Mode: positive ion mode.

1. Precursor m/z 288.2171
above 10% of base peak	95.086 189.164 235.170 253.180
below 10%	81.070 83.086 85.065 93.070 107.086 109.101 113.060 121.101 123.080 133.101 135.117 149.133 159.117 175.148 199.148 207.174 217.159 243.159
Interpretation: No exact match. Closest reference: Isolactarorufin, CC1(C)CC2C(C1)C(C)(O)C13CC1(COC3=O)C2O ([M+NH4]+ 284.1856), shifted by +4.0313 (+H4). Formula C15H26O4, [M+NH4]+. The link is tentative. Observed at 7.7 min.
Assigned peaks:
  81.070: C6H9+
  83.086: C6H11+
  93.070: C7H9+ (loss of C8H21NO4)
  95.086: C7H11+ (loss of C8H19NO4)
  107.086: C8H11+ (loss of C7H19NO4)
  109.101: C8H13+ (loss of C7H17NO4)
  135.117: C10H15+ (loss of C5H15NO4)
  149.133: C11H17+ (loss of C4H13NO4)
  159.117: C12H15+ (loss of C3H15NO4)
  175.148: C13H19+ (loss of C2H11NO4)
  189.164: C14H21+ (loss of CH9NO4)
  207.174: C14H23O+ (loss of CH7NO3)
  217.159: C15H21O+ (loss of H9NO3)
  235.170: C15H23O2+ (loss of 2 H2O + NH3)
  253.180: C15H25O3+ (loss of H2O + NH3)

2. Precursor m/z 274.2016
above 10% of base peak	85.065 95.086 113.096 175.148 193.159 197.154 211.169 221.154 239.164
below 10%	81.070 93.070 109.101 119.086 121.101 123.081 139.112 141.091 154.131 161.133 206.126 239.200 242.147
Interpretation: C14H28NO4+; most likely C14H24O4 as [M+NH4]+. No structure assigned. Confidence 0.96. Observed at 7.8 min.
Assigned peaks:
  81.070: C6H9+ (loss of C8H19NO4)
  85.065: C5H9O+ (loss of C9H19NO3)
  93.070: C7H9+ (loss of C7H19NO4)
  95.086: C7H11+ (loss of C7H17NO4)
  109.101: C8H13+ (loss of C6H15NO4)
  113.096: C7H13O+ (loss of C7H15NO3)
  119.086: C9H11+ (loss of C5H17NO4)
  123.081: C8H11O+ (loss of C6H17NO3)
  139.112: C9H15O+ (loss of C5H13NO3)
  141.091: C8H13O2+ (loss of C6H15NO2)
  161.133: C12H17+ (loss of C2H11NO4)
  175.148: C13H19+ (loss of CH9NO4)
  193.159: C13H21O+ (loss of CH7NO3)
  197.154: C12H21O2+ (loss of C2H7NO2)
  211.169: C13H23O2+ (loss of CH5NO2)
  221.154: C14H21O2+ (loss of 2 H2O + NH3)
  239.164: C14H23O3+ (loss of H2O + NH3)

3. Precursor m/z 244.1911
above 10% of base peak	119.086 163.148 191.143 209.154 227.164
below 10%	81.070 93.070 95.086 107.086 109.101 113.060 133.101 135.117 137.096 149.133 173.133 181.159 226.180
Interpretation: C13H26NO3+; most likely C13H22O3 as [M+NH4]+. No structure assigned. Confidence 0.97. Observed at 7.8 min.
Assigned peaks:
  107.086: C8H11+ (loss of C5H15NO3)
  113.060: C6H9O2+ (loss of C7H17NO)
  119.086: C9H11+ (loss of C4H15NO3)
  135.117: C10H15+ (loss of C3H11NO3)
  149.133: C11H17+ (loss of C2H9NO3)
  163.148: C12H19+ (loss of CH7NO3)
  173.133: C13H17+ (loss of H9NO3)
  191.143: C13H19O+ (loss of 2 H2O + NH3)
  209.154: C13H21O2+ (loss of H2O + NH3)
  227.164: C13H23O3+ (loss of NH3)

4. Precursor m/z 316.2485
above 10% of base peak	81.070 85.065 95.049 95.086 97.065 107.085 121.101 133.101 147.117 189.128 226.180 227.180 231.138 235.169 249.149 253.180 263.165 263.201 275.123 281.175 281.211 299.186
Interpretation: Composition C17H34NO4+; not identified further. Confidence 0.94. Observed at 7.7 min.
Assigned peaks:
  81.070: C6H9+
  85.065: C5H9O+
  95.049: C6H7O+
  95.086: C7H11+
  97.065: C6H9O+
  107.085: C8H11+
  147.117: C11H15+ (loss of C6H19NO4)
  226.180: C13H24NO2+ (loss of C4H10O2)
  227.180: C17H23+ (loss of H11NO4)
  235.169: C15H23O2+ (loss of C2H11NO2)
  253.180: C15H25O3+ (loss of C2H9NO)
  263.201: C17H27O2+ (loss of 2 H2O + NH3)
  281.211: C17H29O3+ (loss of H2O + NH3)

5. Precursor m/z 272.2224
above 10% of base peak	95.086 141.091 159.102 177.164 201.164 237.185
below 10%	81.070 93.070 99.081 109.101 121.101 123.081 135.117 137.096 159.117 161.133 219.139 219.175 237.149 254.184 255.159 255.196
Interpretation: Composition C15H30NO3+; not identified further. Confidence 1.00. Observed at 7.8 min.
Assigned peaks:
  81.070: C6H9+ (loss of C9H21NO3)
  95.086: C7H11+ (loss of C8H19NO3)
  123.081: C8H11O+ (loss of C7H19NO2)
  141.091: C8H13O2+ (loss of C7H17NO)
  159.102: C8H15O3+ (loss of C7H15N)
  161.133: C12H17+ (loss of C3H13NO3)
  177.164: C13H21+ (loss of C2H9NO3)
  201.164: C15H21+ (loss of H9NO3)
  219.175: C15H23O+ (loss of 2 H2O + NH3)
  237.185: C15H25O2+ (loss of H2O + NH3)

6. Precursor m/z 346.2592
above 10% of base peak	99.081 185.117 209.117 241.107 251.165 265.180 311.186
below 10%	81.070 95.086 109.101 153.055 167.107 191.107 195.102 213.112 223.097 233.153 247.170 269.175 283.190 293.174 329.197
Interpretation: C18H36NO5+; most likely C18H32O5 as [M+NH4]+. No structure assigned. Confidence 0.95. Observed at 7.8 min.
Assigned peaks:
  99.081: C6H11O+
  109.101: C8H13+
  167.107: C10H15O2+ (loss of C8H21NO3)
  185.117: C10H17O3+ (loss of C8H19NO2)
  233.153: C15H21O2+ (loss of C3H15NO3)
  251.165: C15H23O3+ (loss of C3H13NO2)
  265.180: C16H25O3+ (loss of C2H11NO2)
  283.190: C16H27O4+ (loss of C2H9NO)

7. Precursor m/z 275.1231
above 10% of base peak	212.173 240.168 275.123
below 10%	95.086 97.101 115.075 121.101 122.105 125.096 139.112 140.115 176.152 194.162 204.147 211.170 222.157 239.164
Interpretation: Unassigned. Observed at 7.7 min.

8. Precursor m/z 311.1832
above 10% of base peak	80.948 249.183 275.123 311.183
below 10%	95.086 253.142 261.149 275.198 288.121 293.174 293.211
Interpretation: No annotation. Observed at 7.7 min.

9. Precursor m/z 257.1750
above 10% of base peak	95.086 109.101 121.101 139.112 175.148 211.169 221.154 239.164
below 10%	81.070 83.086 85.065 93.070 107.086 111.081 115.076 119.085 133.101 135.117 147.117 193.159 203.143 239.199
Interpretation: Composition C14H25O4+; not identified further. Confidence 1.00. Observed at 7.8 min.
Assigned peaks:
  81.070: C6H9+ (loss of C8H16O4)
  83.086: C6H11+ (loss of C8H14O4)
  85.065: C5H9O+ (loss of C9H16O3)
  93.070: C7H9+ (loss of C7H16O4)
  95.086: C7H11+ (loss of C7H14O4)
  107.086: C8H11+ (loss of C6H14O4)
  109.101: C8H13+ (loss of C6H12O4)
  111.081: C7H11O+ (loss of C7H14O3)
  115.076: C6H11O2+ (loss of C8H14O2)
  119.085: C9H11+ (loss of C5H14O4)
  135.117: C10H15+ (loss of C4H10O4)
  139.112: C9H15O+ (loss of C5H10O3)
  147.117: C11H15+ (loss of C3H10O4)
  175.148: C13H19+ (loss of CH6O4)
  193.159: C13H21O+ (loss of CH2O2 + H2O)
  203.143: C14H19O+ (loss of 3 H2O)
  211.169: C13H23O2+ (loss of CH2O2)
  221.154: C14H21O2+ (loss of 2 H2O)
  239.164: C14H23O3+ (loss of H2O)

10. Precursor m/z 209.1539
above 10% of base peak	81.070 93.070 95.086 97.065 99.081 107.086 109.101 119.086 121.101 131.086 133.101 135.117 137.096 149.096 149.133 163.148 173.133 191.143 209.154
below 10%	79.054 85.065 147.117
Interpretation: Composition C13H21O2+; not identified further. Confidence 1.00. Observed at 7.8 min.
Assigned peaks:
  79.054: C6H7+ (loss of C7H14O2)
  81.070: C6H9+ (loss of C7H12O2)
  85.065: C5H9O+ (loss of C8H12O)
  93.070: C7H9+ (loss of C6H12O2)
  95.086: C7H11+ (loss of C6H10O2)
  97.065: C6H9O+ (loss of C7H12O)
  99.081: C6H11O+ (loss of C7H10O)
  107.086: C8H11+ (loss of C5H10O2)
  109.101: C8H13+ (loss of C5H8O2)
  119.086: C9H11+ (loss of C4H10O2)
  131.086: C10H11+ (loss of C3H10O2)
  135.117: C10H15+ (loss of C3H6O2)
  137.096: C9H13O+ (loss of C4H8O)
  147.117: C11H15+ (loss of C2H6O2)
  149.096: C10H13O+ (loss of C3H8O)
  149.133: C11H17+ (loss of C2H4O2)
  163.148: C12H19+ (loss of CH2O2)
  173.133: C13H17+ (loss of 2 H2O)
  191.143: C13H19O+ (loss of H2O)
  209.154: C13H21O2+ (precursor)

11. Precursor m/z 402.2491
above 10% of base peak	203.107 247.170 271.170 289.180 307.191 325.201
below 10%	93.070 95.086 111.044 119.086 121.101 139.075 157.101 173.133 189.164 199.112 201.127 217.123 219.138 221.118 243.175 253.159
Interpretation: C20H36NO7+; most likely C20H32O7 as [M+NH4]+. No structure assigned. Confidence 0.97. Observed at 7.7 min.
Assigned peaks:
  93.070: C7H9+
  95.086: C7H11+
  111.044: C6H7O2+
  119.086: C9H11+
  139.075: C8H11O2+
  157.101: C12H13+
  173.133: C13H17+
  189.164: C14H21+
  199.112: C14H15O+
  201.127: C14H17O+
  203.107: C13H15O2+ (loss of C7H21NO5)
  217.123: C14H17O2+ (loss of C6H19NO5)
  219.138: C14H19O2+ (loss of C6H17NO5)
  221.118: C13H17O3+ (loss of C7H19NO4)
  243.175: C17H23O+ (loss of C3H13NO6)
  253.159: C18H21O+ (loss of C2H15NO6)
  271.170: C18H23O2+ (loss of C2H13NO5)
  289.180: C18H25O3+ (loss of C2H11NO4)
  307.191: C18H27O4+ (loss of C2H9NO3)
  325.201: C18H29O5+ (loss of C2H7NO2)

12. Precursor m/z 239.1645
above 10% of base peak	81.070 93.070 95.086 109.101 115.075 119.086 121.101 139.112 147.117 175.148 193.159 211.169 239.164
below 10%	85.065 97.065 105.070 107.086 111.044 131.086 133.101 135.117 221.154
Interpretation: Composition C14H23O3+; not identified further. Confidence 1.00. Observed at 7.7 min.
Assigned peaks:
  81.070: C6H9+ (loss of C8H14O3)
  85.065: C5H9O+ (loss of C9H14O2)
  93.070: C7H9+ (loss of C7H14O3)
  95.086: C7H11+ (loss of C7H12O3)
  97.065: C6H9O+ (loss of C8H14O2)
  105.070: C8H9+ (loss of C6H14O3)
  107.086: C8H11+ (loss of C6H12O3)
  109.101: C8H13+ (loss of C6H10O3)
  111.044: C6H7O2+ (loss of C8H16O)
  115.075: C6H11O2+ (loss of C8H12O)
  119.086: C9H11+ (loss of C5H12O3)
  131.086: C10H11+ (loss of C4H12O3)
  135.117: C10H15+ (loss of C4H8O3)
  139.112: C9H15O+ (loss of C5H8O2)
  147.117: C11H15+ (loss of C3H8O3)
  175.148: C13H19+ (loss of CH2O2 + H2O)
  193.159: C13H21O+ (loss of CH2O2)
  211.169: C13H23O2+ (loss of CO)
  221.154: C14H21O2+ (loss of H2O)
  239.164: C14H23O3+ (precursor)

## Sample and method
Source given for the study: Ocean Environmental Samples
Acquired on: Q Exactive
Study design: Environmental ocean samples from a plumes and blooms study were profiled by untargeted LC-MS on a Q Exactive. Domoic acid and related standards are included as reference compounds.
Method: Q Exactive LC-MS
Title: 220420 PlumesBlooms EnvMetabOrbi
Repository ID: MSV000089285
